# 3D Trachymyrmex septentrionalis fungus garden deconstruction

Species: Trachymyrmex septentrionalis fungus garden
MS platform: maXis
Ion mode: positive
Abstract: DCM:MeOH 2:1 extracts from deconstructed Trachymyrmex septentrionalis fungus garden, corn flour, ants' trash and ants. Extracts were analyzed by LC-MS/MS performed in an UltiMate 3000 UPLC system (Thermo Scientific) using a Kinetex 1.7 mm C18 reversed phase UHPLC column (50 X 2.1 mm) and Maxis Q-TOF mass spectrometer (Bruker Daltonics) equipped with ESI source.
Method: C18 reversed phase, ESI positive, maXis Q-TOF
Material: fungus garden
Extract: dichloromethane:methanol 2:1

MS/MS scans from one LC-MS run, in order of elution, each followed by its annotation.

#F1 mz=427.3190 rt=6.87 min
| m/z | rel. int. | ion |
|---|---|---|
| 109.1030 | 291 |  |
| 123.1175 | 405 | C9H15+ |
| 131.0856 | 288 | C10H11+ |
| 133.1021 | 999 | C10H13+ |
| 143.0856 | 355 | C11H11+ |
| 145.1021 | 642 | C11H13+ |
| 159.1184 | 373 | C12H15+ |
| 169.1024 | 412 | C13H13+ |
| 171.1170 | 310 | C13H15+ |
| 173.0966 | 809 | C12H13O+ |
| 173.1312 | 281 |  |
| 175.1116 | 340 | C12H15O+ |
| 183.1175 | 274 | C14H15+ |
| 185.1319 | 495 | C14H17+ |
| 187.1124 | 434 | C13H15O+ |
| 187.1483 | 270 | C14H19+ |
| 191.1060 | 421 | C12H15O2+ |
| 195.1168 | 291 | C15H15+ |
| 197.1337 | 270 | C15H17+ |
| 199.1485 | 394 | C15H19+ |
| 209.1320 | 383 | C16H17+ |
| 211.1458 | 373 |  |
| 215.1436 | 278 | C15H19O+ |
| 225.1626 | 391 |  |
| 227.1430 | 311 | C16H19O+ |
| 237.1639 | 301 | C18H21+ (loss of C10H22O3) |
| 239.1806 | 339 | C18H23+ (loss of C10H20O3) |
| 267.1741 | 376 | C19H23O+ (loss of C9H20O2) |
Result: Ion formula C28H43O3+; adduct and structure open. Likely class: Steroids and steroid derivatives. (p = 0.96)

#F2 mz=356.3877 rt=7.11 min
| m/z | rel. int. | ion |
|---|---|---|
| 258.1723 | 60 |  |
| 296.3299 | 305 |  |
| 297.3339 | 62 |  |
| 311.2928 | 87 |  |
| 338.3781 | 999 | C23H48N+ (loss of H2O) |
| 339.3799 | 249 |  |
| 354.3728 | 65 |  |
| 356.3880 | 241 | precursor |
Result: C23H50NO+; most likely C23H49NO as [M+H]+. No structure assigned. (p = 0.94)

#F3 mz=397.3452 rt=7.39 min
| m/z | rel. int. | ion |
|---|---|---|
| 143.0852 | 182 | C11H11+ |
| 145.1039 | 155 |  |
| 157.1022 | 524 | C12H13+ |
| 159.1172 | 235 | C12H15+ |
| 169.1013 | 133 | C13H13+ |
| 171.1170 | 276 | C13H15+ |
| 173.1393 | 224 |  |
| 183.1183 | 415 | C14H15+ |
| 184.0739 | 303 |  |
| 185.1339 | 293 | C14H17+ |
| 195.1180 | 201 | C15H15+ |
| 196.1244 | 214 | C15H16+• |
| 197.1316 | 449 |  |
| 199.1498 | 293 | C15H19+ (loss of C13H26O) |
| 209.1341 | 270 | C16H17+ (loss of C12H28O) |
| 211.1476 | 999 | C16H19+ (loss of C12H26O) |
| 213.1630 | 380 |  |
| 217.1606 | 134 | C15H21O+ (loss of C13H24) |
| 223.1440 | 181 |  |
| 225.1647 | 467 | C17H21+ (loss of C11H24O) |
| 239.1784 | 243 |  |
| 250.1687 | 224 |  |
| 251.1738 | 194 |  |
| 253.1957 | 272 | C19H25+ (loss of C9H20O) |
| 271.2040 | 181 |  |
| 377.3153 | 284 |  |
| 378.3347 | 151 |  |
| 379.3309 | 372 |  |
Result: The ion is best explained as C28H45O+.

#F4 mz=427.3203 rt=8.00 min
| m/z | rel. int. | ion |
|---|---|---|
| 105.0732 | 538 |  |
| 107.0883 | 768 |  |
| 121.1011 | 504 | C9H13+ |
| 131.0854 | 665 | C10H11+ |
| 143.0846 | 829 |  |
| 145.1022 | 887 | C11H13+ |
| 147.1164 | 557 | C11H15+ |
| 155.0840 | 479 |  |
| 157.1005 | 912 |  |
| 159.1184 | 758 | C12H15+ |
| 169.1020 | 713 | C13H13+ |
| 171.1174 | 982 | C13H15+ |
| 173.0967 | 615 | C12H13O+ |
| 183.1178 | 507 | C14H15+ |
| 185.1331 | 686 | C14H17+ |
| 187.1136 | 509 | C13H15O+ |
| 191.1081 | 445 | C12H15O2+ |
| 197.1332 | 967 | C15H17+ |
| 199.1501 | 565 | C15H19+ |
| 209.1299 | 621 |  |
| 213.1270 | 541 | C15H17O+ |
| 223.1457 | 455 |  |
| 225.1646 | 573 | C17H21+ |
| 227.1420 | 499 |  |
| 239.1800 | 513 | C18H23+ (loss of C10H20O3) |
| 241.1590 | 436 | C17H21O+ (loss of C11H22O2) |
| 267.1759 | 999 | C19H23O+ (loss of C9H20O2) |
| 409.3069 | 583 |  |
Result: Ion formula C28H43O3+; adduct and structure open. (p = 1.00)

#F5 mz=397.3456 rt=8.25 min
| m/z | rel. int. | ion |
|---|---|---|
| 143.0855 | 310 | C11H11+ |
| 145.1029 | 211 |  |
| 155.0872 | 206 |  |
| 157.1006 | 687 | C12H13+ |
| 159.1184 | 424 | C12H15+ |
| 169.1031 | 299 |  |
| 171.1180 | 434 | C13H15+ |
| 173.1306 | 297 |  |
| 183.1174 | 350 | C14H15+ |
| 184.1196 | 179 |  |
| 185.1342 | 539 | C14H17+ |
| 186.1336 | 148 |  |
| 197.1328 | 528 | C15H17+ |
| 199.1457 | 548 |  |
| 200.1496 | 144 |  |
| 209.1292 | 209 |  |
| 211.1489 | 999 | C16H19+ (loss of C12H26O) |
| 212.1539 | 231 |  |
| 213.1627 | 654 |  |
| 224.1539 | 149 |  |
| 225.1633 | 561 | C17H21+ (loss of C11H24O) |
| 237.1637 | 161 |  |
| 239.1791 | 339 | C18H23+ (loss of C10H22O) |
| 252.1896 | 199 | C19H24+• |
| 253.1962 | 575 | C19H25+ (loss of C9H20O) |
| 379.3395 | 597 | C28H43+ (loss of H2O) |
| 380.3430 | 182 |  |
| 397.3425 | 213 |  |
Result: Ion formula C28H45O+; adduct and structure open. Likely class: Steroids and steroid derivatives. (p = 1.00)

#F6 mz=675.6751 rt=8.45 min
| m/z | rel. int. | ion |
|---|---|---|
| 95.0864 | 64 | C7H11+ |
| 97.1024 | 106 | C7H13+ |
| 107.0886 | 74 |  |
| 111.1179 | 116 | C8H15+ |
| 114.0946 | 100 |  |
| 123.1195 | 48 |  |
| 125.0975 | 55 | C8H13O+ |
| 125.1341 | 72 |  |
| 128.1066 | 65 | C7H14NO+ |
| 135.1182 | 77 | C10H15+ |
| 142.1240 | 88 | C8H16NO+ |
| 149.1329 | 99 | C11H17+ |
| 156.1385 | 60 | C9H18NO+ |
| 163.1492 | 83 | C12H19+ |
| 167.1422 | 71 |  |
| 177.1628 | 76 |  |
| 184.1703 | 69 | C11H22NO+ |
| 191.1827 | 68 |  |
| 212.1969 | 55 |  |
| 303.3050 | 225 | C22H39+ |
| 304.3112 | 101 |  |
| 321.3158 | 262 | C22H41O+ |
| 322.3147 | 91 |  |
| 338.3419 | 999 | C22H44NO+ |
| 339.3438 | 177 |  |
| 340.3456 | 60 |  |
| 340.3940 | 157 | C23H50N+ |
| 575.5126 | 67 |  |
Result: Ion formula C44H87N2O2+; adduct and structure open. (p = 0.99)

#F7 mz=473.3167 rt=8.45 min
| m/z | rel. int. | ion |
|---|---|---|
| 249.0665 | 294 |  |
| 305.1293 | 780 | C17H22O3P+ (loss of C12H24) |
| 306.1339 | 167 |  |
| 361.1918 | 999 | C21H30O3P+ (loss of C8H16) |
| 362.1958 | 249 |  |
| 417.2550 | 121 | C25H38O3P+ (loss of C4H8) |
Result: C29H46O3P+; most likely C29H45O3P as [M+H]+. No structure assigned. Likely class: Benzene and substituted derivatives. (p = 0.94).
Structure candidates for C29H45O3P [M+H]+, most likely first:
- 25% CC(C)(C)c1ccc(OP(C)(=O)Oc2ccc(C(C)(C)C)cc2C(C)(C)C)c(C(C)(C)C)c1
- 14% bis(2,4-ditert-butylphenyl) methyl phosphite, COP(Oc1ccc(C(C)(C)C)cc1C(C)(C)C)Oc1ccc(C(C)(C)C)cc1C(C)(C)C
- 11% Cc1cc(C(C)(C)C)c(OP(O)Oc2ccc(C(C)(C)C)cc2C(C)(C)C)c(C(C)(C)C)c1
- 50% not listed

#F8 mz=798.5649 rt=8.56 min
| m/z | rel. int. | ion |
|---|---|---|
| 184.0735 | 999 | C5H15NO4P+ |
| 185.0763 | 70 |  |
| 796.5919 | 255 |  |
| 798.5747 | 58 | precursor |
Result: [M+H]+ of PC 36:4;O, C44H80NO9P. (p = 0.94)
